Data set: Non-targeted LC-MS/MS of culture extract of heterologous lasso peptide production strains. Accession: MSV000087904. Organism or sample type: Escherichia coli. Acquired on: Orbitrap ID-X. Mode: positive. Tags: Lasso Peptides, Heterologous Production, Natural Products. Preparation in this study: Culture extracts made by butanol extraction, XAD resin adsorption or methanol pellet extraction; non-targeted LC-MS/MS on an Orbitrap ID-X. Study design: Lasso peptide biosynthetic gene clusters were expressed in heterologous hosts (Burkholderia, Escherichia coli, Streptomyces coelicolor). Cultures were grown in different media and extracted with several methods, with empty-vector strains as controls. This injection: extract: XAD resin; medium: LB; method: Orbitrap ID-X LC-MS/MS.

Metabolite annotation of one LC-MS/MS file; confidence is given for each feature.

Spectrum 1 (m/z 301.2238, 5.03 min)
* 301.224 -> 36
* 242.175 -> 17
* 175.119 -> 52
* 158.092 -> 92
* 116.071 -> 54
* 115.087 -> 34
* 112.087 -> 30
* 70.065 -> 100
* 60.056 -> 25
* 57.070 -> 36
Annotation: C14H29N4O3+; most likely C14H28N4O3 as [M+H]+. No structure assigned. Class: Carboxylic acids and derivatives.
Assigned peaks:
57.070 C4H9+
70.065 C4H8N+
112.087 C5H10N3+
115.087 C5H11N2O+
116.071 C5H10NO2+
158.092 C6H12N3O2+
175.119 C6H15N4O2+
242.175 C13H24NO3+ (CH5N3 lost)
301.224 C14H29N4O3+ precursor
Structure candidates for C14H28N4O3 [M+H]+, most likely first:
5-(diaminomethylideneamino)-2-(octanoylamino)pentanoic acid, CCCCCCCC(=O)NC(CCCNC(=N)N)C(=O)O (in silico): 0.12
none of these: 0.88

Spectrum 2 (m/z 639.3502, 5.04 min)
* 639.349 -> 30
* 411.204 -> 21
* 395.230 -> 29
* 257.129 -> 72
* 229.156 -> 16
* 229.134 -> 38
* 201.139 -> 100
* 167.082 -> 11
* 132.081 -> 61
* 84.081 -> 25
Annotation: C33H47N6O7+; most likely C33H46N6O7 as [M+H]+. No structure assigned.
Assigned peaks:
84.081 C5H10N+
132.081 C9H10N+
167.082 C8H11N2O2+
201.139 C13H17N2+
229.134 C14H17N2O+
229.156 C11H21N2O3+
257.129 C15H17N2O2+
395.230 C19H31N4O5+
411.204 C22H27N4O4+
639.349 C33H47N6O7+ precursor

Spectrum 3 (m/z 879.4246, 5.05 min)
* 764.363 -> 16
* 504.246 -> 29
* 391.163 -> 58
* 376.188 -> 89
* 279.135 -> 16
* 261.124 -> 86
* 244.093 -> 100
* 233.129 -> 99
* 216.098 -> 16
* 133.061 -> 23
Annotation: C43H59N8O12+; most likely C43H58N8O12 as [M+H]+. No structure assigned.
Assigned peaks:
133.061 C4H9N2O3+
233.129 C13H17N2O2+
261.124 C14H17N2O3+
391.163 C19H19N8O2+

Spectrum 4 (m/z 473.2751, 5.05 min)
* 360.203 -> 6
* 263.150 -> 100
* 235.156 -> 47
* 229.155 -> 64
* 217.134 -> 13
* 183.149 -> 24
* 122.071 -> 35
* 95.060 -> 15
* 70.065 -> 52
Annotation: C25H37N4O5+; most likely C25H36N4O5 as [M+H]+. No structure assigned. Class: Polypeptides.
Assigned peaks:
70.065 C4H8N+
95.060 C5H7N2+
122.071 C6H8N3+
183.149 C10H19N2O+
217.134 C13H17N2O+
229.155 C11H21N2O3+
235.156 C12H19N4O+
263.150 C13H19N4O2+
Structure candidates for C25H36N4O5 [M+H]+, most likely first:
CCC(C)C(NC(=O)C1CCCN1C(=O)C(Cc1ccccc1)NC(=O)C1CCCN1)C(=O)O (in silico): 0.10
CC(C)CC(NC(=O)C1CCCN1C(=O)C(Cc1ccccc1)NC(=O)C1CCCN1)C(=O)O (in silico): 0.03
none of these: 0.87

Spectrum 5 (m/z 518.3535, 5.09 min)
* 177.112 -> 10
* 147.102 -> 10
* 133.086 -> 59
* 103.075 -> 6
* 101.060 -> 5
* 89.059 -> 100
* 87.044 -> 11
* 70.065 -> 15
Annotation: C23H52NO11+; most likely C23H48O11 as [M+NH4]+. No structure assigned. Class: Organooxygen compounds.
Assigned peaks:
87.044 C4H7O2+
89.059 C4H9O2+
101.060 C5H9O2+
103.075 C5H11O2+
133.086 C6H13O3+
147.102 C7H15O3+
177.112 C8H17O4+

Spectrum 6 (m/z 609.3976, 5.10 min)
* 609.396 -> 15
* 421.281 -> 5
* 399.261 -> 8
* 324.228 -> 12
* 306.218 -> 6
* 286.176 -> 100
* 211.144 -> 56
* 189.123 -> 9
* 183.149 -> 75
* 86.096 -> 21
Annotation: C30H53N6O7+; most likely C30H52N6O7 as [M+H]+. No structure assigned. Class: Polypeptides.
Assigned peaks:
86.096 C5H12N+
183.149 C10H19N2O+
189.123 C8H17N2O3+
211.144 C11H19N2O2+
286.176 C13H24N3O4+
306.218 C17H28N3O2+
324.228 C17H30N3O3+
399.261 C19H35N4O5+
421.281 C22H37N4O4+
609.396 C30H53N6O7+ precursor

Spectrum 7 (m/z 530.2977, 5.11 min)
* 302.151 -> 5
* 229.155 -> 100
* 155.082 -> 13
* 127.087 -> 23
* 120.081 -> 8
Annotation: C27H40N5O6+; most likely C27H39N5O6 as [M+H]+. No structure assigned. Class: Polypeptides.
Assigned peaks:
120.081 C8H10N+
127.087 C6H11N2O+
155.082 C7H11N2O2+
229.155 C11H21N2O3+
302.151 C16H20N3O3+
Structure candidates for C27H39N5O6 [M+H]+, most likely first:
CCC(C)C(NC(=O)C1CCCN1C(=O)C(Cc1ccccc1)NC(=O)C1CCCN1C(=O)CN)C(=O)O: 0.49
CC(C)CC(NC(=O)C1CCCN1C(=O)C(Cc1ccccc1)NC(=O)C1CCCN1C(=O)CN)C(=O)O: 0.21
none of these: 0.30

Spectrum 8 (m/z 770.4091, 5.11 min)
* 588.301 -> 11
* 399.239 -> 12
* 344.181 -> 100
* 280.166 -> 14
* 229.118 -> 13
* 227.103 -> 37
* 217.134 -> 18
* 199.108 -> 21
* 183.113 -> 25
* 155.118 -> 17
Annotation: C38H56N7O10+; most likely C38H55N7O10 as [M+H]+. No structure assigned.
Assigned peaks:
155.118 C8H15N2O+
183.113 C9H15N2O2+
199.108 C9H15N2O3+
217.134 C13H17N2O+
227.103 C10H15N2O4+
229.118 C10H17N2O4+
280.166 C14H22N3O3+
344.181 C15H26N3O6+
399.239 C22H31N4O3+
588.301 C29H42N5O8+

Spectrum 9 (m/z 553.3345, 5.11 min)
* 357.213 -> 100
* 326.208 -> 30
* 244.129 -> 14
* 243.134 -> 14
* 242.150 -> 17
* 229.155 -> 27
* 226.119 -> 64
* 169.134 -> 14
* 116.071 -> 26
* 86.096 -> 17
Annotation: C26H45N6O7+; most likely C26H44N6O7 as [M+H]+. No structure assigned.
Assigned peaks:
86.096 C5H12N+
116.071 C5H10NO2+
169.134 C9H17N2O+
226.119 C10H16N3O3+
229.155 C11H21N2O3+
242.150 C11H20N3O3+
244.129 C10H18N3O4+
326.208 C16H28N3O4+
357.213 C16H29N4O5+

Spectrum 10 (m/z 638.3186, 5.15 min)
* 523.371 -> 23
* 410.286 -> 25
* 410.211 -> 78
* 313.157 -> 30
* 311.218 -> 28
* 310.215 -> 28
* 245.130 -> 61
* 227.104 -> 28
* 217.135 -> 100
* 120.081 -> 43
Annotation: C33H44N5O8+; most likely C33H43N5O8 as [M+H]+. No structure assigned.
Assigned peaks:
120.081 C8H10N+
217.135 C13H17N2O+
311.218 C13H31N2O6+
313.157 C21H19N3+•
410.211 C28H28NO2+

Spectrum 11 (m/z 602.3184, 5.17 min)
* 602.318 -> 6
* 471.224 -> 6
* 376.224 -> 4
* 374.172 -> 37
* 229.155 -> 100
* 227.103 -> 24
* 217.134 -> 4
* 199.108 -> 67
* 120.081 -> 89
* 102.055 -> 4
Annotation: C30H44N5O8+; most likely C30H43N5O8 as [M+H]+. No structure assigned.
Assigned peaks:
102.055 C4H8NO2+
120.081 C8H10N+
199.108 C9H15N2O3+
217.134 C13H17N2O+
227.103 C10H15N2O4+
229.155 C11H21N2O3+
374.172 C19H24N3O5+
376.224 C20H30N3O4+
471.224 C24H31N4O6+
602.318 C30H44N5O8+ precursor
Structure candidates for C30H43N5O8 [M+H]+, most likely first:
CCC(C)C(NC(=O)C1CCCN1C(=O)C(Cc1ccccc1)NC(=O)C1CCCN1C(=O)C(N)CCC(=O)O)C(=O)O (in silico): 0.09
CC(C)CC(NC(=O)C1CCCN1C(=O)C(Cc1ccccc1)NC(=O)C1CCCN1C(=O)C(N)CCC(=O)O)C(=O)O (in silico): 0.04
none of these: 0.87

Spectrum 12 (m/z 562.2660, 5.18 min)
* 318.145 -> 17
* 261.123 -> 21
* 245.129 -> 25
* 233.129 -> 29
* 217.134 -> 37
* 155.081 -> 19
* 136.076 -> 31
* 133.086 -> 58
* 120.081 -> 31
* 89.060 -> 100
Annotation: C30H36N5O6+; most likely C30H35N5O6 as [M+H]+. No structure assigned. Class: Carboxylic acids and derivatives.
Assigned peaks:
120.081 C8H10N+
136.076 C8H10NO+
155.081 C7H11N2O2+
217.134 C13H17N2O+
233.129 C13H17N2O2+
245.129 C14H17N2O2+
261.123 C14H17N2O3+
318.145 C16H20N3O4+

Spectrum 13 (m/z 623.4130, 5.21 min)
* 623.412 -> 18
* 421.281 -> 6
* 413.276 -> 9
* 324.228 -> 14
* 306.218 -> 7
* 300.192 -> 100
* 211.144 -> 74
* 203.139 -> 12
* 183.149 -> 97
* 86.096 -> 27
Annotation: C31H55N6O7+; most likely C31H54N6O7 as [M+H]+. No structure assigned.
Assigned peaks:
86.096 C5H12N+
183.149 C10H19N2O+
203.139 C9H19N2O3+
211.144 C11H19N2O2+
300.192 C14H26N3O4+
306.218 C17H28N3O2+
324.228 C17H30N3O3+
413.276 C20H37N4O5+
421.281 C22H37N4O4+
623.412 C31H55N6O7+ precursor

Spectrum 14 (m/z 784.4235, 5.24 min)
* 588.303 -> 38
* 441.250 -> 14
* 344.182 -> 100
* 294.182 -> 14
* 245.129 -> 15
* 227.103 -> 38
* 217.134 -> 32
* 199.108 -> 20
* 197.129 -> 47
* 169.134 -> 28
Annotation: C39H58N7O10+; most likely C39H57N7O10 as [M+H]+. No structure assigned. Class: Carboxylic acids and derivatives.
Assigned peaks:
169.134 C9H17N2O+
197.129 C10H17N2O2+
199.108 C9H15N2O3+
217.134 C13H17N2O+
245.129 C14H17N2O2+
294.182 C15H24N3O3+
441.250 C24H33N4O4+
588.303 C29H42N5O8+
Structure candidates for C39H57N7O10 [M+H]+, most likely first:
CC(C)C(NC(=O)C(CCC(=O)O)NC(=O)C1CCCN1C(=O)C(Cc1ccccc1)NC(=O)C1CCCN1C(=O)C(NC(=O)C1CCCN1)C(C)C)C(=O)O (in silico): 0.07
CC(C)C(N)C(=O)N1CCCC1C(=O)N1CCCC1C(=O)NC(Cc1ccccc1)C(=O)N1CCCC1C(=O)NC(CCC(=O)O)C(=O)NC(C(=O)O)C(C)C (in silico): 0.04
none of these: 0.89

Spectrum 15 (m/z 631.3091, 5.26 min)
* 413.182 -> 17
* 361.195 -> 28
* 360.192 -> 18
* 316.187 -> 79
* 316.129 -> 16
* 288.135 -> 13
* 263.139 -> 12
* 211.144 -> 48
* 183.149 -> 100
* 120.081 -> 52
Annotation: C30H43N6O9+; most likely C30H42N6O9 as [M+H]+. No structure assigned. Class: Polypeptides.
Assigned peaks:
120.081 C8H10N+
183.149 C10H19N2O+
211.144 C11H19N2O2+
263.139 C14H19N2O3+
288.135 C15H18N3O3+
316.129 C16H18N3O4+
316.187 C14H26N3O5+
360.192 C19H26N3O4+

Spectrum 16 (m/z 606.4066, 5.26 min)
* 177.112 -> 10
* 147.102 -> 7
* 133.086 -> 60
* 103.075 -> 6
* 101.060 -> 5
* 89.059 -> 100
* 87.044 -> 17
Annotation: C27H60NO13+; most likely C27H56O13 as [M+NH4]+. No structure assigned. Class: Organooxygen compounds.
Assigned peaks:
87.044 C4H7O2+
89.059 C4H9O2+
101.060 C5H9O2+
103.075 C5H11O2+
133.086 C6H13O3+
147.102 C7H15O3+
177.112 C8H17O4+

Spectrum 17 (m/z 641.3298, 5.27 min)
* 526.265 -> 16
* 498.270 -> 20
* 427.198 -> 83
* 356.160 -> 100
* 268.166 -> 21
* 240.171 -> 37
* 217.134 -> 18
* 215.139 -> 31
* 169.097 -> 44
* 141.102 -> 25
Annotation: C32H45N6O8+; most likely C32H44N6O8 as [M+H]+. No structure assigned.
Assigned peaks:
141.102 C7H13N2O+
169.097 C8H13N2O2+
215.139 C10H19N2O3+
217.134 C13H17N2O+
240.171 C12H22N3O2+
268.166 C13H22N3O3+
356.160 C19H22N3O4+
427.198 C22H27N4O5+
498.270 C26H36N5O5+
526.265 C27H36N5O6+

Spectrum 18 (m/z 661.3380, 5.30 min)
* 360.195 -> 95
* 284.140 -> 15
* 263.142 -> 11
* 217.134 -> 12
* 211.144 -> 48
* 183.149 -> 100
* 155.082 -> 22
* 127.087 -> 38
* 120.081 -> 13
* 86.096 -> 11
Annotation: C32H49N6O7S+; most likely C32H48N6O7S as [M+H]+. No structure assigned. Class: Polypeptides.
Assigned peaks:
86.096 C5H12N+
120.081 C8H10N+
127.087 C6H11N2O+
155.082 C7H11N2O2+
183.149 C10H19N2O+
211.144 C11H19N2O2+
217.134 C13H17N2O+
Structure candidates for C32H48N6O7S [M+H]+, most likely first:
CSCCC(NC(=O)C(CC(C)C)NC(=O)C1CCCN1C(=O)C(Cc1ccccc1)NC(=O)C1CCCN1C(=O)CN)C(=O)O (in silico): 0.16
CCC(C)C(NC(=O)C1CCCN1C(=O)C(Cc1ccccc1)NC(=O)C1CCCN1C(=O)CN)C(=O)NC(CCSC)C(=O)O (in silico): 0.05
none of these: 0.79

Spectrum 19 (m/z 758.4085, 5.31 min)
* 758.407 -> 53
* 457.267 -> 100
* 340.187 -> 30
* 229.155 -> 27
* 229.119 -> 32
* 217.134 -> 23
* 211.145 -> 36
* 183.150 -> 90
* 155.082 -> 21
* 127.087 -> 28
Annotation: C37H56N7O10+; most likely C37H55N7O10 as [M+H]+. No structure assigned. Class: Polypeptides.
Assigned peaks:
127.087 C6H11N2O+
155.082 C7H11N2O2+
183.150 C10H19N2O+
211.145 C11H19N2O2+
217.134 C13H17N2O+
229.155 C11H21N2O3+
457.267 C21H37N4O7+
758.407 C37H56N7O10+ precursor

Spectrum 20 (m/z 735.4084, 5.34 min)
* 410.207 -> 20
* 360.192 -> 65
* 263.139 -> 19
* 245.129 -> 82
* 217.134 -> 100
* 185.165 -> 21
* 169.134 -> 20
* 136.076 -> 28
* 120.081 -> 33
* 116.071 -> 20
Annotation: C39H55N6O8+; most likely C39H54N6O8 as [M+H]+. No structure assigned. Class: Polypeptides.
Assigned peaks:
116.071 C5H10NO2+
120.081 C8H10N+
136.076 C8H10NO+
169.134 C9H17N2O+
185.165 C10H21N2O+
217.134 C13H17N2O+
245.129 C14H17N2O2+
263.139 C14H19N2O3+
360.192 C19H26N3O4+
410.207 C23H28N3O4+
Structure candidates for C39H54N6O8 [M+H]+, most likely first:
CC(C)CC(N)C(=O)NC(C(=O)NC(Cc1ccc(O)cc1)C(=O)N1CCCC1C(=O)NC(Cc1ccccc1)C(=O)N1CCCC1C(=O)O)C(C)C: 0.51
none of these: 0.49

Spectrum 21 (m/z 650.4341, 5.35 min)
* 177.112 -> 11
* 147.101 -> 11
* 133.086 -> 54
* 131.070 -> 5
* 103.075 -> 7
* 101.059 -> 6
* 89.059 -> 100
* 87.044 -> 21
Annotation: C29H64NO14+; most likely C29H60O14 as [M+NH4]+. No structure assigned. Class: Organooxygen compounds.
Assigned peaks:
87.044 C4H7O2+
89.059 C4H9O2+
101.059 C5H9O2+
103.075 C5H11O2+
131.070 C6H11O3+
133.086 C6H13O3+
147.101 C7H15O3+
177.112 C8H17O4+

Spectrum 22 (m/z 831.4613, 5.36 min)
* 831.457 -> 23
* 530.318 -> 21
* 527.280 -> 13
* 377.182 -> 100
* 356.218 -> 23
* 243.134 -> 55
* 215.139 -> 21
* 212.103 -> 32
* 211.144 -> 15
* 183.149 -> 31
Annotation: C40H63N8O11+; most likely C40H62N8O11 as [M+H]+. No structure assigned.
Assigned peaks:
183.149 C10H19N2O+
211.144 C11H19N2O2+
212.103 C9H14N3O3+
215.139 C10H19N2O3+
243.134 C11H19N2O4+
530.318 C24H44N5O8+
831.457 C40H63N8O11+ precursor

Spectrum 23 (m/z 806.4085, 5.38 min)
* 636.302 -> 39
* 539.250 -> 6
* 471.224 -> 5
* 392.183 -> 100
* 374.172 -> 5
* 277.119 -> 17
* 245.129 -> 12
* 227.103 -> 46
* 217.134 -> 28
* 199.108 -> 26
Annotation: C41H56N7O10+; most likely C41H55N7O10 as [M+H]+. No structure assigned. Class: Carboxylic acids and derivatives.
Assigned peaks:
199.108 C9H15N2O3+
217.134 C13H17N2O+
245.129 C14H17N2O2+
539.250 C28H35N4O7+
636.302 C33H42N5O8+

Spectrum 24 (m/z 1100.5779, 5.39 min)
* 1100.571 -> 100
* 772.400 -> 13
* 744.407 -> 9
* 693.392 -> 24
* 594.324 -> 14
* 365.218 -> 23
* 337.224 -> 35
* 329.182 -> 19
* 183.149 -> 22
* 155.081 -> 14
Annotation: C55H78N11O13+; most likely C55H77N11O13 as [M+H]+. No structure assigned. Class: Carboxylic acids and derivatives.
Assigned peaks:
155.081 C7H11N2O2+
183.149 C10H19N2O+
337.224 C17H29N4O3+
1100.571 C55H78N11O13+ precursor

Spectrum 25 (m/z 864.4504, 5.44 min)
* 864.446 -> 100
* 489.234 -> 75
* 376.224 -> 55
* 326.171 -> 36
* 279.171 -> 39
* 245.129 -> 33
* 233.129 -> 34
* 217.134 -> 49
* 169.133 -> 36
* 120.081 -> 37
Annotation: C44H62N7O11+; most likely C44H61N7O11 as [M+H]+. No structure assigned. Class: Carboxylic acids and derivatives.
Assigned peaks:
120.081 C8H10N+
169.133 C9H17N2O+
217.134 C13H17N2O+
233.129 C13H17N2O2+
245.129 C14H17N2O2+
279.171 C15H23N2O3+
864.446 C44H62N7O11+ precursor

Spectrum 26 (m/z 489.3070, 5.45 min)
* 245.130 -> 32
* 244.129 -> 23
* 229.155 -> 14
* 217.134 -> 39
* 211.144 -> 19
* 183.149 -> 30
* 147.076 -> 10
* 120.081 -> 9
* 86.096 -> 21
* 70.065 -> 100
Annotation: C26H41N4O5+; most likely C26H40N4O5 as [M+H]+. No structure assigned. Class: Polypeptides.
Assigned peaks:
70.065 C4H8N+
86.096 C5H12N+
120.081 C8H10N+
147.076 C5H11N2O3+
183.149 C10H19N2O+
211.144 C11H19N2O2+
217.134 C13H17N2O+
229.155 C11H21N2O3+
244.129 C10H18N3O4+
Structure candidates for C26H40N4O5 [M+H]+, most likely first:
CCC(C)C(NC(=O)C(NC(=O)C1CCCN1C(=O)C(N)Cc1ccccc1)C(C)CC)C(=O)O (in silico): 0.08
CCC(C)C(NC(=O)C1CCCN1C(=O)C(N)Cc1ccccc1)C(=O)NC(CC(C)C)C(=O)O (in silico): 0.04
CCC(C)C(NC(=O)C(CC(C)C)NC(=O)C1CCCN1C(=O)C(N)Cc1ccccc1)C(=O)O (in silico): 0.03
none of these: 0.85

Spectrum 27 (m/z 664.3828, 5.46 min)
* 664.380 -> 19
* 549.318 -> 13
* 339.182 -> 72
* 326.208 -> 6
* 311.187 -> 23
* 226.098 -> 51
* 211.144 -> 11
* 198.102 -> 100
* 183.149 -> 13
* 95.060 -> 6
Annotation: C35H50N7O6+; most likely C35H49N7O6 as [M+H]+. No structure assigned. Class: Carboxylic acids and derivatives.
Assigned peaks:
95.060 C5H7N2+
183.149 C10H19N2O+
198.102 C12H12N3+
211.144 C11H19N2O2+
226.098 C13H12N3O+
311.187 C18H23N4O+
549.318 C30H41N6O4+
664.380 C35H50N7O6+ precursor

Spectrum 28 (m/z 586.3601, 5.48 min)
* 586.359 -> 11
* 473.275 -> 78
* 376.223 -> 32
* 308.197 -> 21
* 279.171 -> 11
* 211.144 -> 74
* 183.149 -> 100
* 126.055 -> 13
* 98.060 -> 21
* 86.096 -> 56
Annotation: C31H48N5O6+; most likely C31H47N5O6 as [M+H]+. No structure assigned. Class: Polypeptides.
Assigned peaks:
86.096 C5H12N+
98.060 C5H8NO+
126.055 C6H8NO2+
183.149 C10H19N2O+
211.144 C11H19N2O2+
279.171 C15H23N2O3+
308.197 C16H26N3O3+
376.223 C20H30N3O4+
473.275 C25H37N4O5+
586.359 C31H48N5O6+ precursor
Structure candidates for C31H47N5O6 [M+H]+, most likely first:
CCC(C)C(N)C(=O)N1CCCC1C(=O)N1CCCC1C(=O)NC(CC(C)C)C(=O)NC(Cc1ccccc1)C(=O)O (in silico): 0.08
CC(C)CC(N)C(=O)N1CCCC1C(=O)N1CCCC1C(=O)NC(CC(C)C)C(=O)NC(Cc1ccccc1)C(=O)O (in silico): 0.05
none of these: 0.87

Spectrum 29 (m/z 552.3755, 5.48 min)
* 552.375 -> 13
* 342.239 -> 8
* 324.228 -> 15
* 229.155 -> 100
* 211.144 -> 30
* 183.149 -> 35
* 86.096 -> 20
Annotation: C28H50N5O6+; most likely C28H49N5O6 as [M+H]+. No structure assigned. Class: Carboxylic acids and derivatives.
Assigned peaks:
86.096 C5H12N+
183.149 C10H19N2O+
211.144 C11H19N2O2+
229.155 C11H21N2O3+
324.228 C17H30N3O3+
342.239 C17H32N3O4+
552.375 C28H50N5O6+ precursor
Structure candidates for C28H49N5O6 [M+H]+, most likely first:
CC(C)CC(N)C(=O)N1CCCC1C(=O)NC(CC(C)C)C(=O)N1CCCC1C(=O)NC(CC(C)C)C(=O)O: 0.33
CCC(C)C(N)C(=O)N1CCCC1C(=O)NC(C(=O)N1CCCC1C(=O)NC(C(=O)O)C(C)CC)C(C)CC (in silico): 0.10
none of these: 0.57

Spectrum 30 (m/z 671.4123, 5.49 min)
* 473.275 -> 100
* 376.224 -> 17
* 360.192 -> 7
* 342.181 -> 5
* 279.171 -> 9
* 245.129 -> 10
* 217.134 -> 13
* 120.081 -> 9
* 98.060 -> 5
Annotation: C35H55N6O7+; most likely C35H54N6O7 as [M+H]+. No structure assigned. Class: Polypeptides.
Assigned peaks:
98.060 C5H8NO+
120.081 C8H10N+
217.134 C13H17N2O+
245.129 C14H17N2O2+
279.171 C15H23N2O3+
342.181 C19H24N3O3+
360.192 C19H26N3O4+
376.224 C20H30N3O4+
473.275 C25H37N4O5+
Structure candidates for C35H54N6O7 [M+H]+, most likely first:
CC(C)CC(NC(=O)C(Cc1ccccc1)NC(=O)C1CCCN1C(=O)C1CCCN1C(=O)C(NC(=O)C(N)C(C)C)C(C)C)C(=O)O: 0.47
CCC(C)C(NC(=O)C(Cc1ccccc1)NC(=O)C1CCCN1C(=O)C1CCCN1C(=O)C(NC(=O)C(N)C(C)C)C(C)C)C(=O)O (in silico): 0.03
none of these: 0.50
